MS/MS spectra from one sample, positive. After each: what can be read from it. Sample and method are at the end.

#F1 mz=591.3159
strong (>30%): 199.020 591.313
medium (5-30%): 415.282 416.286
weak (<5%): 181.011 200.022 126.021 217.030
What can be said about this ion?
Ion C30H48NaO10+, likely [M+Na]+ of C30H48O10; structure open. (p = 0.92).
Candidates for C30H48O10 [M+Na]+, with the chance of each: chenodeoxycholoyl-24-O-(beta-glucuronate), CC(CCC(=O)OC1OC(C(=O)O)C(O)C(O)C1O)C1CCC2C3C(O)CC4CC(O)CCC4(C)C3CCC12C (0.18); hyodeoxycholate 6-O-(beta-glucuronate), CC(CCC(=O)O)C1CCC2C3CC(OC4OC(C(=O)O)C(O)C(O)C4O)C4CC(O)CCC4(C)C3CCC12C (0.10); CC(CCC(=O)O)C1CCC2C3C(O)CC4CC(OC5OC(C(=O)O)C(O)C(O)C5O)CCC4(C)C3CCC12C (0.07); deoxycholoyl-24-O-(beta-glucuronate), CC(CCC(=O)OC1OC(C(=O)O)C(O)C(O)C1O)C1CCC2C3CCC4CC(O)CCC4(C)C3CC(O)C12C (0.07); none of these (0.58)
Annotated peaks: 181.011 C6H6NaO5+; 199.020 C6H8NaO6+; 591.313 C30H48NaO10+ precursor

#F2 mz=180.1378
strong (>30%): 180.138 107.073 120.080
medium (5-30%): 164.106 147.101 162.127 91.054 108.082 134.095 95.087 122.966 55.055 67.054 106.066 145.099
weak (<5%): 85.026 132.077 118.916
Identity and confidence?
Composition C11H18NO+; not identified further. (p = 0.99).
Annotated peaks: 55.055 C4H7+; 67.054 C5H7+; 91.054 C7H7+; 106.066 C7H8N+; 107.073 C7H9N+•; 120.080 C8H10N+; 162.127 C11H16N+; 164.106 C10H14NO+; 180.138 C11H18NO+ precursor

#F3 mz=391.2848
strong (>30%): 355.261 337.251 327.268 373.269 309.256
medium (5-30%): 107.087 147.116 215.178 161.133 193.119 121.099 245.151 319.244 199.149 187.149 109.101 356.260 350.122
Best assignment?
Composition C24H39O4+; not identified further. Likely class: Steroids and steroid derivatives. (p = 1.00).
Annotated peaks: 109.101 C8H13+; 147.116 C11H15+; 187.149 C14H19+; 215.178 C16H23+; 309.256 C23H33+; 327.268 C23H35O+; 337.251 C24H33O+; 355.261 C24H35O2+

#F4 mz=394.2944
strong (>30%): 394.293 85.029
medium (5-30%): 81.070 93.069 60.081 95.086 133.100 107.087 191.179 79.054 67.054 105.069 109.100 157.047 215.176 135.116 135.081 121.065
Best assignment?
Composition C23H40NO4+; not identified further. Likely class: Fatty Acyls. (p = 1.00).
Annotated peaks: 60.081 C3H10N+; 67.054 C5H7+; 79.054 C6H7+; 81.070 C6H9+; 85.029 C4H5O2+; 93.069 C7H9+; 95.086 C7H11+; 105.069 C8H9+; 121.065 C8H9O+; 133.100 C10H13+; 135.081 C9H11O+; 135.116 C10H15+; 191.179 C14H23+; 394.293 C23H40NO4+ precursor

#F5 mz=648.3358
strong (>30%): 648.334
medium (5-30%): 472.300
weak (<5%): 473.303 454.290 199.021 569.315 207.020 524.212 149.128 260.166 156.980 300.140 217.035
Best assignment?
Ion C32H51NNaO11+, likely [M+Na]+ of C32H51NO11; structure open. (p = 0.95).
Candidates for C32H51NO11 [M+Na]+, with the chance of each: Glycochenodeoxycholic acid 3-glucuronide, CC(CCC(=O)NCC(=O)O)C1CCC2C3C(O)CC4CC(OC5OC(C(=O)O)C(O)C(O)C5O)CCC4(C)C3CCC12C (0.14); CC(CCC(=O)NCC(=O)O)C1CCC2C3CCC4CC(OC5OC(C(=O)O)C(O)C(O)C5O)CCC4(C)C3CC(O)C12C (in silico) (0.10); none of these (0.76)
Annotated peaks: 199.021 C6H8NaO6+; 454.290 C26H41NNaO4+; 648.334 C32H51NNaO11+ precursor

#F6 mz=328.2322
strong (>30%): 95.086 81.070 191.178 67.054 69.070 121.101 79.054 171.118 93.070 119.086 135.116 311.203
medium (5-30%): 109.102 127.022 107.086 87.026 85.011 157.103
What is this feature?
Composition C18H34NO2S+; not identified further. (p = 0.94).
Annotated peaks: 67.054 C5H7+; 69.070 C5H9+; 79.054 C6H7+; 81.070 C6H9+; 85.011 C4H5S+; 87.026 C4H7S+; 93.070 C7H9+; 95.086 C7H11+; 107.086 C8H11+; 109.102 C8H13+; 119.086 C9H11+; 121.101 C9H13+; 127.022 C6H7OS+; 135.116 C10H15+; 191.178 C14H23+; 311.203 C18H31O2S+

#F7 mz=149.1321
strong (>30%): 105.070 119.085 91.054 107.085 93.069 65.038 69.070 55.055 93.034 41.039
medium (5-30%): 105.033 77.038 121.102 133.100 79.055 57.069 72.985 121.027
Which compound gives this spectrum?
Composition C11H17+; not identified further. (p = 1.00).
Annotated peaks: 41.039 C3H5+; 57.069 C4H9+; 65.038 C5H5+; 69.070 C5H9+; 77.038 C6H5+; 79.055 C6H7+; 91.054 C7H7+; 93.069 C7H9+; 105.070 C8H9+; 107.085 C8H11+; 119.085 C9H11+; 121.102 C9H13+

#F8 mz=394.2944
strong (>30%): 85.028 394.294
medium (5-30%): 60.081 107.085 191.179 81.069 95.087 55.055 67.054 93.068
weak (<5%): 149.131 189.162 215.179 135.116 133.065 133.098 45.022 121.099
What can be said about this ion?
Composition C23H40NO4+; not identified further. (p = 1.00).
Annotated peaks: 55.055 C4H7+; 60.081 C3H10N+; 67.054 C5H7+; 81.069 C6H9+; 85.028 C4H5O2+; 107.085 C8H11+; 149.131 C11H17+; 191.179 C14H23+; 394.294 C23H40NO4+ precursor

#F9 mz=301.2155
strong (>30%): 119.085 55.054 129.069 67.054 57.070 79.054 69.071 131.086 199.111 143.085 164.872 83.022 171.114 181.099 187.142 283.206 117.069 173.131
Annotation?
Composition C20H29O2+; not identified further. (p = 1.00).
Annotated peaks: 55.054 C4H7+; 57.070 C4H9+; 67.054 C5H7+; 79.054 C6H7+; 117.069 C9H9+; 119.085 C9H11+; 129.069 C10H9+; 143.085 C11H11+; 173.131 C13H17+; 199.111 C14H15O+; 283.206 C20H27O+

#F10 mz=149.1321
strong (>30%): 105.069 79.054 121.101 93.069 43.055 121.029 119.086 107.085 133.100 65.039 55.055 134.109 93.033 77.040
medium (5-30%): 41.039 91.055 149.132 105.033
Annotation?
Composition C11H17+; not identified further. (p = 1.00).
Annotated peaks: 41.039 C3H5+; 43.055 C3H7+; 55.055 C4H7+; 65.039 C5H5+; 79.054 C6H7+; 93.069 C7H9+; 105.069 C8H9+; 107.085 C8H11+; 119.086 C9H11+; 121.101 C9H13+; 133.100 C10H13+; 134.109 C10H14+•; 149.132 C11H17+ precursor

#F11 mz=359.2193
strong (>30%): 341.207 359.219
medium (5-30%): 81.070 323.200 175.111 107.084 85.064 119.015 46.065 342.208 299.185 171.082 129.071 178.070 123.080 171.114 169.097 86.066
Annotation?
Composition C20H32NaO4+; not identified further. (p = 0.96).
Candidates for C20H32O4 [M+Na]+, with the chance of each: PGB1, CCCCCC(O)C=CC1=C(CCCCCCC(=O)O)C(=O)CC1 (0.26); 11-deoxy Prostaglandin E2, CCCCCC(O)C=CC1CCC(=O)C1CC=CCCCC(=O)O (0.06); none of these (0.68)
Annotated peaks: 81.070 C6H9+; 85.064 C5H9O+; 123.080 C8H11O+; 175.111 C12H15O+; 341.207 C20H30NaO3+; 359.219 C20H32NaO4+ precursor

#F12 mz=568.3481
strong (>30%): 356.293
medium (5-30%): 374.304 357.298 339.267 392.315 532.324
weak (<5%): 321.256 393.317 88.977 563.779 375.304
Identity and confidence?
Ion C30H50NO9+, likely [M+H]+ of C30H49NO9; structure open. (p = 0.93).
Candidates for C30H49NO9 [M+H]+, with the chance of each: CC(CCC(N)=O)C1CCC2C3CCC4CC(OC5OC(C(=O)O)C(O)C(O)C5O)CCC4(C)C3CC(O)C12C (in silico) (0.20); none of these (0.80)
Annotated peaks: 339.267 C24H35O+; 356.293 C24H38NO+; 374.304 C24H40NO2+; 392.315 C24H42NO3+; 532.324 C30H46NO7+

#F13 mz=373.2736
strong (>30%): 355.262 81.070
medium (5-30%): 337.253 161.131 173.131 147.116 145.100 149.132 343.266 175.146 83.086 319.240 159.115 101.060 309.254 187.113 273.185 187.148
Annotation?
Composition C24H37O3+; not identified further. (p = 0.99).
Candidates for C24H38O4 [M+H-H2O]+, with the chance of each: 3beta,7alpha-Dihydroxychol-4-en-24-oic Acid, CC(CCC(=O)O)C1CCC2C3C(O)CC4=CC(O)CCC4(C)C3CCC12C (0.06); 3beta,6beta-Dihydroxychol-4-en-24-oic Acid, CC(CCC(=O)O)C1CCC2C3CC(O)C4=CC(O)CCC4(C)C3CCC12C (0.06); none of these (0.88)
Annotated peaks: 81.070 C6H9+; 83.086 C6H11+; 101.060 C5H9O2+; 145.100 C11H13+; 147.116 C11H15+; 149.132 C11H17+; 173.131 C13H17+; 187.148 C14H19+; 273.185 C18H25O2+; 319.240 C24H31+; 337.253 C24H33O+; 355.262 C24H35O2+

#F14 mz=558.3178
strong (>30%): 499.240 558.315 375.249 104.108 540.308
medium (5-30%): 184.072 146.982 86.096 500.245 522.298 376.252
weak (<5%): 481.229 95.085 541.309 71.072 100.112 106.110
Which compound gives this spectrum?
[M+Na]+ of PC 18:1, C26H50NO8P. (p = 0.92).
Annotated peaks: 86.096 C5H12N+; 104.108 C5H14NO+; 146.982 C2H5NaO4P+; 184.072 C9H12O4+•; 375.249 C21H36NaO4+; 499.240 C23H41NaO8P+; 558.315 C26H50NNaO8P+ precursor

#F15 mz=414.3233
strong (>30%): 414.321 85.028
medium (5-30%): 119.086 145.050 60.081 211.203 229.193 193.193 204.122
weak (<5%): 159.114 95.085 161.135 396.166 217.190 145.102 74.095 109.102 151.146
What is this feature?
Fragments are those of a acylcarnitine. Mass fits CAR 16:1;O, C23H43NO5, as [M+H]+.
Annotated peaks: 60.081 C3H10N+; 85.028 C4H5O2+; 95.085 C7H11+; 119.086 C9H11+; 145.050 C6H9O4+; 145.102 C11H13+; 204.122 C9H18NO4+; 414.321 C23H44NO5+ precursor

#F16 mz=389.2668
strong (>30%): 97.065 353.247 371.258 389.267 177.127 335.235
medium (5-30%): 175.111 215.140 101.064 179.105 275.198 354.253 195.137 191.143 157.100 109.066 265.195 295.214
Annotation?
Composition C24H37O4+; not identified further. Likely class: Steroids and steroid derivatives. (p = 1.00).
Annotated peaks: 97.065 C6H9O+; 175.111 C12H15O+; 177.127 C12H17O+; 191.143 C13H19O+; 195.137 C12H19O2+; 353.247 C24H33O2+; 371.258 C24H35O3+; 389.267 C24H37O4+ precursor

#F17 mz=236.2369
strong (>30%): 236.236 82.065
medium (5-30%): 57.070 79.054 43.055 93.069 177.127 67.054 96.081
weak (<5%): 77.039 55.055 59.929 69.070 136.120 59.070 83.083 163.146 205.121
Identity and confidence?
Composition C16H30N+; not identified further. (p = 0.98).
Annotated peaks: 43.055 C3H7+; 55.055 C4H7+; 57.070 C4H9+; 67.054 C5H7+; 69.070 C5H9+; 77.039 C6H5+; 79.054 C6H7+; 82.065 C5H8N+; 93.069 C7H9+; 96.081 C6H10N+; 236.236 C16H30N+ precursor

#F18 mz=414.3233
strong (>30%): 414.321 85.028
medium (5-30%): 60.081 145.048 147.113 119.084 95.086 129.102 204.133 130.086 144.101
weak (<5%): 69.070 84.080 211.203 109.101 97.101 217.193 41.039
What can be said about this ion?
Fragments are those of a acylcarnitine. Mass fits CAR 16:1;O, C23H43NO5, as [M+H]+. The places of the oxygens and of any double bond are not determined.
Annotated peaks: 41.039 C3H5+; 60.081 C3H10N+; 69.070 C5H9+; 84.080 C5H10N+; 85.028 C4H5O2+; 95.086 C7H11+; 97.101 C7H13+; 109.101 C8H13+; 119.084 C9H11+; 130.086 C6H12NO2+; 144.101 C7H14NO2+; 145.048 C6H9O4+; 414.321 C23H44NO5+ precursor

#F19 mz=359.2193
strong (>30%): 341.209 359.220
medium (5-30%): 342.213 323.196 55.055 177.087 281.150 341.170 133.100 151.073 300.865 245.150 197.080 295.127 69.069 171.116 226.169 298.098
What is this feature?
Composition C20H32NaO4+; not identified further. (p = 0.91).
Annotated peaks: 55.055 C4H7+; 69.069 C5H9+; 133.100 C10H13+; 151.073 C7H12NaO2+; 171.116 C13H15+; 197.080 C10H13O4+; 245.150 C14H22NaO2+; 341.209 C20H30NaO3+; 359.220 C20H32NaO4+ precursor

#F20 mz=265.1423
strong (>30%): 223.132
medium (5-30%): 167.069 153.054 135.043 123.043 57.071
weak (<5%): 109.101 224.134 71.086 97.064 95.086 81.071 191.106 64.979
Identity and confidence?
Composition C15H21O4+; not identified further. (p = 1.00).
Annotated peaks: 57.071 C4H9+; 123.043 C7H7O2+; 135.043 C8H7O2+; 153.054 C8H9O3+; 223.132 C13H19O3+

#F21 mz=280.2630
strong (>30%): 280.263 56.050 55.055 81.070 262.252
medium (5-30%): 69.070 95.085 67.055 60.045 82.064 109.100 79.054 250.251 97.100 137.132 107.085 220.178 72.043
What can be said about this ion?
Composition C18H34NO+; not identified further. (p = 0.99).
Annotated peaks: 55.055 C4H7+; 56.050 C3H6N+; 60.045 C2H6NO+; 67.055 C5H7+; 69.070 C5H9+; 72.043 C3H6NO+; 79.054 C6H7+; 81.070 C6H9+; 82.064 C5H8N+; 95.085 C7H11+; 97.100 C7H13+; 107.085 C8H11+; 109.100 C8H13+; 137.132 C10H17+; 250.251 C17H32N+; 262.252 C18H32N+; 280.263 C18H34NO+ precursor

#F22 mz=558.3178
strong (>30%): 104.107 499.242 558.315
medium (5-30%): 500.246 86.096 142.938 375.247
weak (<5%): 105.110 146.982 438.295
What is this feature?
Ion C26H50NNaO8P+, likely [M+Na]+ of C26H50NO8P; structure open. Likely class: Glycerophospholipids. (p = 0.97).
Annotated peaks: 86.096 C5H12N+; 104.107 C5H14NO+; 499.242 C23H41NaO8P+; 558.315 C26H50NNaO8P+ precursor

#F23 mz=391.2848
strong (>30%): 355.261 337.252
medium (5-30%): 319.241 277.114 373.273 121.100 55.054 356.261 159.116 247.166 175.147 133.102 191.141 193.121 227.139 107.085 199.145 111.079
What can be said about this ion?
Composition C24H39O4+; not identified further. (p = 1.00).
Candidates, with the chance of each: 3a,7k-chenodeoxy-cholic-acid, CC(CCC(=O)O)C1CCC2C3C(=O)CC4CC(O)CCC4(C)C3CCC12C as [M+H]+ (0.04); 3beta-Hydroxy-11-oxo-5beta-cholan-24-oic Acid, CC(CCC(=O)O)C1CCC2C3CCC4CC(O)CCC4(C)C3C(=O)CC12C as [M+H]+ (0.04); Muricholic acid, CC(CCC(=O)O)C1CCC2C3C(O)C(O)C4CC(O)CCC4(C)C3CCC12C as [M+H-H2O]+ (0.04); none of these (0.88)
Annotated peaks: 55.054 C4H7+; 107.085 C8H11+; 111.079 C7H11O+; 121.100 C9H13+; 159.116 C12H15+; 175.147 C13H19+; 319.241 C24H31+; 337.252 C24H33O+; 355.261 C24H35O2+; 373.273 C24H37O3+

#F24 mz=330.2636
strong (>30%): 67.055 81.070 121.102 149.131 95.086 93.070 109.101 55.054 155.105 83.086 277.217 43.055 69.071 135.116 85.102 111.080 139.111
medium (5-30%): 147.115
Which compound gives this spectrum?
Ion C18H36NO4+, likely [M+NH4]+ of C18H32O4; structure open. (p = 0.91).
Annotated peaks: 43.055 C3H7+; 55.054 C4H7+; 67.055 C5H7+; 69.071 C5H9+; 81.070 C6H9+; 83.086 C6H11+; 85.102 C6H13+; 93.070 C7H9+; 95.086 C7H11+; 109.101 C8H13+; 111.080 C7H11O+; 121.102 C9H13+; 135.116 C10H15+; 139.111 C9H15O+; 149.131 C11H17+; 277.217 C18H29O2+

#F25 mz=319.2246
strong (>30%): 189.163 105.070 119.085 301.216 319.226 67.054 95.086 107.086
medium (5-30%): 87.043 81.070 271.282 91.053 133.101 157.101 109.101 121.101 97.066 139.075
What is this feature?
Composition C20H31O3+; not identified further. (p = 1.00).
Candidates for C20H32O4 [M+H-H2O]+, with the chance of each: CCCCCC(O)C=CC1CCC(O)C1CC#CCCCC(=O)O (0.11); none of these (0.89)
Annotated peaks: 67.054 C5H7+; 81.070 C6H9+; 87.043 C4H7O2+; 91.053 C7H7+; 95.086 C7H11+; 105.070 C8H9+; 107.086 C8H11+; 109.101 C8H13+; 119.085 C9H11+; 121.101 C9H13+; 133.101 C10H13+; 139.075 C8H11O2+; 157.101 C12H13+; 189.163 C14H21+; 301.216 C20H29O2+; 319.226 C20H31O3+ precursor

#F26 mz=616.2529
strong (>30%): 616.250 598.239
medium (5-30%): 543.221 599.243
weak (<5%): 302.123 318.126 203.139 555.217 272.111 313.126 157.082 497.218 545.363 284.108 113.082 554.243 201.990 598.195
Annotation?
Ion C29H36F2N7O4S+; neutral C29H35F2N7O4S, RDBE 15; structure open.
Annotated peaks: 113.082 C4H9N4+; 203.139 C9H19N2O3+; 497.218 C27H31F2N4OS+; 555.217 C27H32FN6O4S+; 598.239 C29H34F2N7O3S+; 616.250 C29H36F2N7O4S+ precursor

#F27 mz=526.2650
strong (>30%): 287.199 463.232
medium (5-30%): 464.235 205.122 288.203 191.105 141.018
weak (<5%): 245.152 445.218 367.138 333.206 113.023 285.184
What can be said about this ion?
Ion C26H40NO10+, likely [M+NH4]+ of C26H36O10; structure open. (p = 0.92).
Annotated peaks: 141.018 C6H5O4+; 191.105 C12H15O2+; 205.122 C13H17O2+; 245.152 C16H21O2+; 287.199 C19H27O2+; 463.232 C25H35O8+

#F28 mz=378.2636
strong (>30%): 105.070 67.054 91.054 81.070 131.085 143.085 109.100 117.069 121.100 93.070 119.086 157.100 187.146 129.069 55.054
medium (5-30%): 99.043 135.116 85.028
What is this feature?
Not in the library, but it fragments like FA 20:4 amide of glycine offset by +15.9949 = +O. That gives C22H35NO4 ([M+H]+). Treat the relationship as a lead only.
Annotated peaks: 55.054 C4H7+; 67.054 C5H7+; 81.070 C6H9+; 91.054 C7H7+; 93.070 C7H9+; 105.070 C8H9+; 109.100 C8H13+; 117.069 C9H9+; 119.086 C9H11+; 129.069 C10H9+; 131.085 C10H11+; 135.116 C10H15+; 143.085 C11H11+

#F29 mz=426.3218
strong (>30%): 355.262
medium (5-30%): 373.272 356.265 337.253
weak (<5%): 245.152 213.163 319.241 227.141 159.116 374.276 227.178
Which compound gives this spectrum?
C24H40O5, seen as [M+NH4]+. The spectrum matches cholic acid, CC(CCC(=O)O)C1CCC2C3C(O)CC4CC(O)CCC4(C)C3CC(O)C12C (MSI level 2).
Annotated peaks: 159.116 C12H15+; 213.163 C16H21+; 337.253 C24H33O+; 355.262 C24H35O2+; 373.272 C24H37O3+

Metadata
Organism or sample type: Homo sapiens
Mass spectrometer: 6545 Q-TOF LC/MS
Study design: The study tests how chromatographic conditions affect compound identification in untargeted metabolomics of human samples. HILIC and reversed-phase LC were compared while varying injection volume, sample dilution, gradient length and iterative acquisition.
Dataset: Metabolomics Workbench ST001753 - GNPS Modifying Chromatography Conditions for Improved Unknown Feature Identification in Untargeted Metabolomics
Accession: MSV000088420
